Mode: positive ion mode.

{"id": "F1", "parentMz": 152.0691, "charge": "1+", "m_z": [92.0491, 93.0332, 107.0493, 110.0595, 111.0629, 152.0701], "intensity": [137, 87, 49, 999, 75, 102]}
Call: Neutral formula C8H9NO2 ([M+H]+); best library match Acetaminophen, SMILES CC(=O)Nc1ccc(O)cc1. Could also be 3-Acetamidophenol (CC(=O)Nc1cccc(O)c1). Compound class: Benzenoids > Phenols. Elutes at 1.3 min.
Peaks: 92.0491 C6H6N+ (C2H4O2 lost) | 93.0332 C6H5O+ (C2H5NO lost) | 110.0595 C6H8NO+ (C2H2O lost) | 152.0701 C8H10NO2+ precursor

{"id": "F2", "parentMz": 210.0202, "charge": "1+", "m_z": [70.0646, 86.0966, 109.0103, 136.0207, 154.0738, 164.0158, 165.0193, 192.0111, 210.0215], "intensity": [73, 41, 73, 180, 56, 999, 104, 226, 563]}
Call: C9H8NO3S+; most likely C9H7NO3S as [M+H]+. No structure assigned. Confidence 1.00. Elutes at 1.3 min.
Ranked candidates for C9H7NO3S [M+H]+: 17% 2-(2-oxo-1,3-benzothiazol-3-yl)acetic acid, O=C(O)Cn1c(=O)sc2ccccc21 | 9% 2-(2-thiophen-2-yl-1,3-oxazol-4-yl)acetic acid, O=C(O)Cc1coc(-c2cccs2)n1 | 74% none of these
Peaks: 109.0103 C6H5S+ | 136.0207 C7H6NS+ (C2H2O3 lost) | 164.0158 C8H6NOS+ (CH2O2 lost) | 192.0111 C9H6NO2S+ (H2O lost) | 210.0215 C9H8NO3S+ precursor

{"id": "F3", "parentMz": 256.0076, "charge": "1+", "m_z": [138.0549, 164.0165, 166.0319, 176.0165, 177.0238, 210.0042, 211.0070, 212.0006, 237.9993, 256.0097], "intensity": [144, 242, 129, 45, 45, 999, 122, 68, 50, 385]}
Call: C10H10NO3S2+; most likely C10H9NO3S2 as [M+H]+. No structure assigned. Confidence 0.98. Elutes at 5.1 min.
Ranked candidates for C10H9NO3S2 [M+H]+: 46% 2-[(6-methoxy-1,3-benzothiazol-2-yl)sulfanyl]acetic acid, COc1ccc2nc(SCC(=O)O)sc2c1 | 10% 2-[(5-methoxy-1,3-benzothiazol-2-yl)sulfanyl]acetic acid, COc1ccc2sc(SCC(=O)O)nc2c1 | 44% none of these
Peaks: 138.0549 C7H8NO2+ | 164.0165 C8H6NOS+ (C2H4O2S lost) | 166.0319 C8H8NOS+ (C2H2O2S lost) | 176.0165 C9H6NOS+ (CH4O2S lost) | 210.0042 C9H8NOS2+ (CH2O2 lost) | 237.9993 C10H8NO2S2+ (H2O lost) | 256.0097 C10H10NO3S2+ precursor

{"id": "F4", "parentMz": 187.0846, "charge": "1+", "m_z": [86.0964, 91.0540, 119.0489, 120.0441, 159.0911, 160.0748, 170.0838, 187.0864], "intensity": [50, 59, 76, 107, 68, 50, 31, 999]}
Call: C11H11N2O+; most likely C11H10N2O as [M+H]+. No structure assigned. Confidence 0.72. Elutes at 5.4 min.
Ranked candidates for C11H10N2O [M+H]+: 6% 4-(2-methylpyrimidin-4-yl)phenol, Cc1nccc(-c2ccc(O)cc2)n1 | 5% 2-(6-methylpyrimidin-4-yl)phenol, Cc1cc(-c2ccccc2O)ncn1 | 3% Cc1cnc(-c2ccc(O)cc2)cn1 (in silico) | 86% none of these
Peaks: 91.0540 C7H7+ (C4H4N2O lost) | 119.0489 C8H7O+ (C3H4N2 lost) | 120.0441 C7H6NO+ (C4H5N lost) | 159.0911 C10H11N2+ (CO lost) | 160.0748 C10H10NO+ (HCN lost) | 170.0838 C11H10N2+• | 187.0864 C11H11N2O+ precursor

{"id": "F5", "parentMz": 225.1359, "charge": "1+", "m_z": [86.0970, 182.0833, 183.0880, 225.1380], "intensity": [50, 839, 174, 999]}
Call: C15H17N2+; most likely C15H16N2 as [M+H]+. No structure assigned. Confidence 0.95. Elutes at 6.0 min.
Ranked candidates for C15H16N2 [M+H]+: 30% 1-(2-methylpropyl)-9H-pyrido[3,4-b]indole, CC(C)Cc1nccc2c1[nH]c1ccccc12 | 16% 1-butyl-9H-pyrido[3,4-b]indole, CCCCc1nccc2c1[nH]c1ccccc12 | 4% Marinoquinoline B, CC(C)Cc1nc2ccccc2c2cc[nH]c12 | 50% none of these
Peaks: 86.0970 C5H12N+ | 182.0833 C12H10N2+• | 225.1380 C15H17N2+ precursor

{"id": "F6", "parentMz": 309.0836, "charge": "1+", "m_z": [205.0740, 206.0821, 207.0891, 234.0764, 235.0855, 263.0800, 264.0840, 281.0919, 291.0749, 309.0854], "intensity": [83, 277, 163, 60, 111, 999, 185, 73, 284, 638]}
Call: C17H13N2O4+; most likely C17H12N2O4 as [M+H]+. No structure assigned. Likely class: Harmala alkaloids. Confidence 0.97. Elutes at 6.6 min.
Ranked candidates for C17H12N2O4 [M+H]+: 47% Flazin, O=C(O)c1cc2c([nH]c3ccccc32)c(-c2ccc(CO)o2)n1 | 10% Chaetominedione, O=c1[nH]c(=O)c(-c2ccc(CO)o2)c2[nH]c3ccccc3cc1-2 | 7% O=C1c2ccncc2-c2[nH]c(=O)c3cc(CO)c(CO)cc3c21 | 5% O=C1c2ncccc2-c2[nH]c(=O)c3cc(CO)c(CO)cc3c21 | 31% none of these
Peaks: 235.0855 C15H11N2O+ (C2H2O3 lost) | 263.0800 C16H11N2O2+ (CH2O2 lost) | 281.0919 C16H13N2O3+ (CO lost) | 291.0749 C17H11N2O3+ (H2O lost) | 309.0854 C17H13N2O4+ precursor

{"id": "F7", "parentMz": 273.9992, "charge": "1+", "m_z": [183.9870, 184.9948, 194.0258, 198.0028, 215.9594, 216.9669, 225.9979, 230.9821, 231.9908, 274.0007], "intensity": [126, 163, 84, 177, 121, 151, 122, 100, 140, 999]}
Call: Composition C10H12NO2S3+; not identified further. Confidence 1.00. Elutes at 6.8 min.
Peaks: 194.0258 C9H8NO2S+ (CH4S2 lost) | 198.0028 C8H8NOS2+ (C2H4OS lost) | 215.9594 C7H6NOS3+ (C3H6O lost) | 216.9669 C7H7NOS3+• | 225.9979 C9H8NO2S2+ (CH4S lost) | 231.9908 C8H10NOS3+ (C2H2O lost) | 274.0007 C10H12NO2S3+ precursor

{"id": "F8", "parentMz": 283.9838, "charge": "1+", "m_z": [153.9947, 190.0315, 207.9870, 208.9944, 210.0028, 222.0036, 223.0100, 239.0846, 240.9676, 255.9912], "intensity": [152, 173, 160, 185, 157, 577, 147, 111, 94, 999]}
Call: Composition C11H10NO2S3+; not identified further. Another ion of the same compound would help confirm this. Confidence 0.93. Elutes at 7.2 min.
Peaks: 153.9947 C6H4NO2S+ | 190.0315 C10H8NOS+ (CH2OS2 lost) | 207.9870 C9H6NOS2+ (C2H4OS lost) | 210.0028 C9H8NOS2+ (C2H2OS lost) | 222.0036 C10H8NOS2+ (CH2OS lost) | 255.9912 C10H10NOS3+ (CO lost)

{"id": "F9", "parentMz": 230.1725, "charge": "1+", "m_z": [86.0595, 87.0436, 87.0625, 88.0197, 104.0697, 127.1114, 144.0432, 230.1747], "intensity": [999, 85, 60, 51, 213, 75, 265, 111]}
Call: C12H24NO3+; most likely C12H23NO3 as [M+H]+. No structure assigned. Confidence 0.95. Elutes at 7.3 min.
Ranked candidates for C12H23NO3 [M+H]+: 39% GABA-C8:0, CCCCCCCC(=O)NCCCC(=O)O | 61% none of these
Peaks: 86.0595 C4H8NO+ | 87.0436 C4H7O2+ | 104.0697 C4H10NO2+ | 127.1114 C8H15O+ | 230.1747 C12H24NO3+ precursor

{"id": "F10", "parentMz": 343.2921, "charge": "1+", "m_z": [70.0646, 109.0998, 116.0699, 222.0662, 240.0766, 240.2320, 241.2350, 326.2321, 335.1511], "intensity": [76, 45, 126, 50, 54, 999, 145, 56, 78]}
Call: Composition C19H39N2O3+; not identified further. Likely class: Carboxylic acids and derivatives. Confidence 1.00. Elutes at 9.0 min.
Peaks: 70.0646 C4H8N+ | 116.0699 C5H10NO2+ | 240.2320 C15H30NO+

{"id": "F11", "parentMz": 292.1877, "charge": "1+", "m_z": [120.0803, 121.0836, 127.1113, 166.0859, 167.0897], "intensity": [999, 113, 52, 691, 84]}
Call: Composition C17H26NO3+; not identified further. Likely class: Carboxylic acids and derivatives. Confidence 1.00. Elutes at 9.7 min.
Peaks: 120.0803 C8H10N+ | 127.1113 C8H15O+ | 166.0859 C9H12NO2+

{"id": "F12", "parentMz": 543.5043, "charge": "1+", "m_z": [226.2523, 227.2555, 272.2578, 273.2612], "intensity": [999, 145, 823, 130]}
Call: Composition C32H67N2O4+; not identified further. Confidence 0.99. Elutes at 10.5 min.
Peaks: 226.2523 C15H32N+ | 272.2578 C16H34NO2+

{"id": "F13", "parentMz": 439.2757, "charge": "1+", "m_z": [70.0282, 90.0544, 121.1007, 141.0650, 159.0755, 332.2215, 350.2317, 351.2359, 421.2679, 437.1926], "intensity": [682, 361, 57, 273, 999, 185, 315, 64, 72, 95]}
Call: Tentative composition C23H39N2O6+. Confidence 0.88. Elutes at 10.7 min.
Peaks: 70.0282 C3H4NO+ | 90.0544 C3H8NO2+ | 121.1007 C9H13+ | 141.0650 C6H9N2O2+ | 159.0755 C6H11N2O3+ | 332.2215 C20H30NO3+ | 350.2317 C20H32NO4+ (C3H7NO2 lost) | 421.2679 C23H37N2O5+ (H2O lost)

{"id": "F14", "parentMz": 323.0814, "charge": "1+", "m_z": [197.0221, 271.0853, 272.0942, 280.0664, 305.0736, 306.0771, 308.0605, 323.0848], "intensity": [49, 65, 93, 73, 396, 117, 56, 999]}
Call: C18H15N2O2S+; most likely C18H14N2O2S as [M+H]+. No structure assigned. Confidence 0.90. Elutes at 10.8 min.
Peaks: 271.0853 C18H11N2O+ (H4OS lost) | 272.0942 C18H12N2O+• | 280.0664 C16H12N2OS+• | 305.0736 C18H13N2OS+ (H2O lost) | 308.0605 C17H12N2O2S+• | 323.0848 C18H15N2O2S+ precursor

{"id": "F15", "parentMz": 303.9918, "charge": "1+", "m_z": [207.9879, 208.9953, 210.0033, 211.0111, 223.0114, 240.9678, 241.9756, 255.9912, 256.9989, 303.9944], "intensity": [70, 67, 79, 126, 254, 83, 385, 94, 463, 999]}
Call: Best formula C10H9NO6S2 as [M+H]+; not identified further. Elutes at 10.8 min.
Peaks: 255.9912 C9H6NO6S+ (CH4S lost) | 256.9989 C9H7NO6S+• | 303.9944 C10H10NO6S2+ precursor

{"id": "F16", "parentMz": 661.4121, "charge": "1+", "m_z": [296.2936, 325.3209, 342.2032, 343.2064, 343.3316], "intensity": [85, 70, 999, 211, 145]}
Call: Composition C38H58N2NaO6+; not identified further. Likely class: Carboxylic acids and derivatives. Confidence 0.94. Elutes at 11.4 min.
Peaks: 296.2936 C19H38NO+ | 325.3209 C20H41N2O+ | 342.2032 C19H29NNaO3+

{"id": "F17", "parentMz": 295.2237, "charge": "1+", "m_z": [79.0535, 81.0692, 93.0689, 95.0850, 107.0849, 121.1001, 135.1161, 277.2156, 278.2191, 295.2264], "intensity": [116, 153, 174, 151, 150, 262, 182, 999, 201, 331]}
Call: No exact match. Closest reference: FA 18:2;O3 ([M+H-2H2O]+ 293.2111), shifted by +2.0157 (+H2). That gives C18H31O3+. Probably two more hydrogens (a reduced form); the site is not known. The link is tentative. Elutes at 11.7 min.
Peaks: 79.0535 C6H7+ | 81.0692 C6H9+ | 93.0689 C7H9+ | 95.0850 C7H11+ | 107.0849 C8H11+ | 121.1001 C9H13+ | 135.1161 C10H15+ | 277.2156 C18H29O2+ (H2O lost) | 295.2264 C18H31O3+ precursor

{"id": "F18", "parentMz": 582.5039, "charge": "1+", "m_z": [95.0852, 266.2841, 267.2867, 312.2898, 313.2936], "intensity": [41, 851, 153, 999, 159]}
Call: Composition C35H68NO5+; not identified further. Confidence 0.94. Elutes at 11.8 min.
Peaks: 95.0852 C7H11+ | 266.2841 C18H36N+ | 312.2898 C19H38NO2+

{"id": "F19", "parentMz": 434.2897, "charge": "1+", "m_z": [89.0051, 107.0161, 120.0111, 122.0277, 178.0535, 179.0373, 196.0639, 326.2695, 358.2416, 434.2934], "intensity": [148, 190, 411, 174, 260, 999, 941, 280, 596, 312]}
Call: C22H44NO5S+; most likely C22H43NO5S as [M+H]+. No structure assigned. Likely class: Carboxylic acids and derivatives. Confidence 0.98. Elutes at 12.7 min.
Ranked candidates for C22H43NO5S [M+H]+: 50% CCCCCCCCCCCCCCCC(=O)NC(CSCC(O)CO)C(=O)O | 9% CCCCCCCCCCCCCCCC(=O)NC(CSC(CO)CO)C(=O)O | 41% none of these
Peaks: 89.0051 C3H5OS+ | 107.0161 C3H7O2S+ | 120.0111 C3H6NO2S+ | 122.0277 C3H8NO2S+ | 178.0535 C6H12NO3S+ | 179.0373 C6H11O4S+ | 196.0639 C6H14NO4S+ | 434.2934 C22H44NO5S+ precursor

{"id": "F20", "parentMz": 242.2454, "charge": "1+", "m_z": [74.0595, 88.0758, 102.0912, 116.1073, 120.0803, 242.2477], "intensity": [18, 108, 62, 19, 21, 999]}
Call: C15H32NO+; most likely C15H31NO as [M+H]+. No structure assigned. Confidence 0.90. Elutes at 13.5 min.
Ranked candidates for C15H31NO [M+H]+: 35% Pentadecanamide, CCCCCCCCCCCCCCC(N)=O | 7% N-tridecylacetamide, CCCCCCCCCCCCCNC(C)=O | 3% N-undecylbutanamide, CCCCCCCCCCCNC(=O)CCC | 55% none of these
Peaks: 74.0595 C3H8NO+ | 88.0758 C4H10NO+ | 102.0912 C5H12NO+ | 116.1073 C6H14NO+ | 242.2477 C15H32NO+ precursor

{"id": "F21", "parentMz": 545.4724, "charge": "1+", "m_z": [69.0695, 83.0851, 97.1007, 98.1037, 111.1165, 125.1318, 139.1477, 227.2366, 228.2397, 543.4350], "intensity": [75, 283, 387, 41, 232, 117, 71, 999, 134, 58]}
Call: Tentative composition C32H65O6+. Another ion of the same compound would help confirm this. Confidence 0.73. Elutes at 13.9 min.
Peaks: 69.0695 C5H9+ | 83.0851 C6H11+ | 97.1007 C7H13+ | 111.1165 C8H15+ | 125.1318 C9H17+ | 139.1477 C10H19+ | 227.2366 C15H31O+

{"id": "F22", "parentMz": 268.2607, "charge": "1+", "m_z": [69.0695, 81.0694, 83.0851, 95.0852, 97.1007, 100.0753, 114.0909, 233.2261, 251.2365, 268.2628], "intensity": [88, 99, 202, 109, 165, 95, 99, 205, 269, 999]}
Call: Composition C17H34NO+; not identified further. Confidence 0.98. Elutes at 14.1 min.
Peaks: 69.0695 C5H9+ | 81.0694 C6H9+ | 83.0851 C6H11+ | 95.0852 C7H11+ | 97.1007 C7H13+ | 100.0753 C5H10NO+ | 114.0909 C6H12NO+ | 233.2261 C17H29+ (H2O + NH3 lost) | 251.2365 C17H31O+ (NH3 lost) | 268.2628 C17H34NO+ precursor

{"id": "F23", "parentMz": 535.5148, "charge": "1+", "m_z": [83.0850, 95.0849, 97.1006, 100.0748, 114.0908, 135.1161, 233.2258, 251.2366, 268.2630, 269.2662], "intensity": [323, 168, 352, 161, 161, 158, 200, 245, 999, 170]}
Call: Composition C34H67N2O2+; not identified further. Likely class: Fatty Acyls. Confidence 0.94. Elutes at 14.1 min.
Peaks: 83.0850 C6H11+ | 95.0849 C7H11+ | 97.1006 C7H13+ | 100.0748 C5H10NO+ | 114.0908 C6H12NO+ | 135.1161 C10H15+ | 233.2258 C17H29+ | 251.2366 C17H31O+ | 268.2630 C17H34NO+

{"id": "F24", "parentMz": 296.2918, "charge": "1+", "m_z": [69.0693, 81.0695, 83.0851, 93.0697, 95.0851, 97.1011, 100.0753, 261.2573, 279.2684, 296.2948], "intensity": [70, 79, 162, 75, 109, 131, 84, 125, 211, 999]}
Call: Composition C19H38NO+; not identified further. Confidence 0.99. Elutes at 15.8 min.
Peaks: 69.0693 C5H9+ | 81.0695 C6H9+ | 83.0851 C6H11+ | 93.0697 C7H9+ | 95.0851 C7H11+ | 97.1011 C7H13+ | 100.0753 C5H10NO+ | 261.2573 C19H33+ (H2O + NH3 lost) | 279.2684 C19H35O+ (NH3 lost) | 296.2948 C19H38NO+ precursor

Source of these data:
Source: Burkholderia
Mass spectrometer: impact
Medium: LB
Genotype: wild type
Extract: ethyl acetate
Time: 48 h
Strain: Burkholderia cenocepacia J2315
Data set: Burkholderia trimethoprim LB
MassIVE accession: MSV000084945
